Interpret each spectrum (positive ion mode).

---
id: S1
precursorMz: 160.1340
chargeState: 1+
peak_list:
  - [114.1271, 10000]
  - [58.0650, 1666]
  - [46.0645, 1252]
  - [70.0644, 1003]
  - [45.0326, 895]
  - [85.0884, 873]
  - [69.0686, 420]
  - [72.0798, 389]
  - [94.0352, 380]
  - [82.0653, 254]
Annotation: Ion formula C8H18NO2+; adduct and structure open. Likely class: Carboxylic acids and derivatives. Estimated probability 1.00. RT 3.4 min.
Assigned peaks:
45.0326 = C2H5O+
46.0645 = C2H8N+
58.0650 = C3H8N+
69.0686 = C5H9+
70.0644 = C4H8N+
114.1271 = C7H16N+

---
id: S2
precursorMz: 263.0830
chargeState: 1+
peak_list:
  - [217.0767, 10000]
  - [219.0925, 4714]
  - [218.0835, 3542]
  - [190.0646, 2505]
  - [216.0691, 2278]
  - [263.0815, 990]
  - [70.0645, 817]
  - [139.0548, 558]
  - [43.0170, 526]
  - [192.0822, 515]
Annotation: Likely formula C16H10N2O2 ([M+H]+, ion C16H11N2O2+). Estimated probability 0.95. RT 3.5 min.
Assigned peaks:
43.0170 = C2H3O+
139.0548 = C11H7+
190.0646 = C14H8N+
216.0691 = C15H8N2+•
217.0767 = C15H9N2+
218.0835 = C15H10N2+•
219.0925 = C15H11N2+
263.0815 = C16H11N2O2+ precursor
Structure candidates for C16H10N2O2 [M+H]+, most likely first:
10H-indolo[3,2-b]quinoline-11-carboxylic acid, O=C(O)c1c2ccccc2nc2c1[nH]c1ccccc12, p=30%
O=C(O)C1C=CC=c2nc3c(cc21)=Nc1ccccc1-3 (in silico), p=3%
something else, p=67%

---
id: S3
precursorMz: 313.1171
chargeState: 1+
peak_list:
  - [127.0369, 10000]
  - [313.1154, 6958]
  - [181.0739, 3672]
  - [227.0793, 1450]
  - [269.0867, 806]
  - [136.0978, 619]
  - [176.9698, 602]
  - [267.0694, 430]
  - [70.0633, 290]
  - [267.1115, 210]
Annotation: Likely formula C15H18N2O4 ([M+Na]+, ion C15H18N2NaO4+). Likely class: Carboxylic acids and derivatives. Estimated probability 0.97. RT 3.5 min.
Assigned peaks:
127.0369 = C4H8NaO3+
181.0739 = C10H10N2Na+
227.0793 = C11H12N2NaO2+
313.1154 = C15H18N2NaO4+ precursor
Structure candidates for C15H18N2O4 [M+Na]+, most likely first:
3-hydroxybutyroyl tryptophan, CC(O)CC(=O)NC(Cc1c[nH]c2ccccc12)C(=O)O (in silico), p=20%
something else, p=80%

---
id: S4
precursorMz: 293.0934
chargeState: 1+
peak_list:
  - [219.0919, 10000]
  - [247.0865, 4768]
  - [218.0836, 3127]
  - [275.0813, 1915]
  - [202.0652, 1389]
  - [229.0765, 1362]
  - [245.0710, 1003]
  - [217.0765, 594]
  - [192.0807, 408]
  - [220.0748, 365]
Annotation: Likely formula C17H12N2O3 ([M+H]+, ion C17H13N2O3+). Estimated probability 0.97. RT 3.6 min.
Assigned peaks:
192.0807 = C14H10N+
202.0652 = C15H8N+
217.0765 = C15H9N2+
218.0836 = C15H10N2+•
219.0919 = C15H11N2+
229.0765 = C16H9N2+
245.0710 = C16H9N2O+
247.0865 = C16H11N2O+
275.0813 = C17H11N2O2+

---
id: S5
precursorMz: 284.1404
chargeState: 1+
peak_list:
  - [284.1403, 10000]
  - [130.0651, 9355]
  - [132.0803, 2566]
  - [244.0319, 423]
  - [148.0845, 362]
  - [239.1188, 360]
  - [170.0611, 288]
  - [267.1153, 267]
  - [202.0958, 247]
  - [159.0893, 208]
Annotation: [M+H]+, C16H17N3O2, C1CC2C(=O)NC(Cc3c[nH]c4ccccc34)C(=O)N2C1, cyclo(L-Trp-L-Pro) [level 2]. Class: Carboxylic acids and derivatives. RT 3.7 min.
Assigned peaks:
130.0651 = C9H8N+ indolylmethyl (quinolinium)
132.0803 = C9H10N+ from *Cc1c[nH]c2ccccc12
239.1188 = C15H15N2O+
284.1403 = C16H18N3O2+ precursor

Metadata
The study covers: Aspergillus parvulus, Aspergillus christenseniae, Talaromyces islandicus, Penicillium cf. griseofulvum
MS platform: 6545 Q-TOF LC/MS
Study: Production of fungal quinones - problems and prospects MS data
Keywords: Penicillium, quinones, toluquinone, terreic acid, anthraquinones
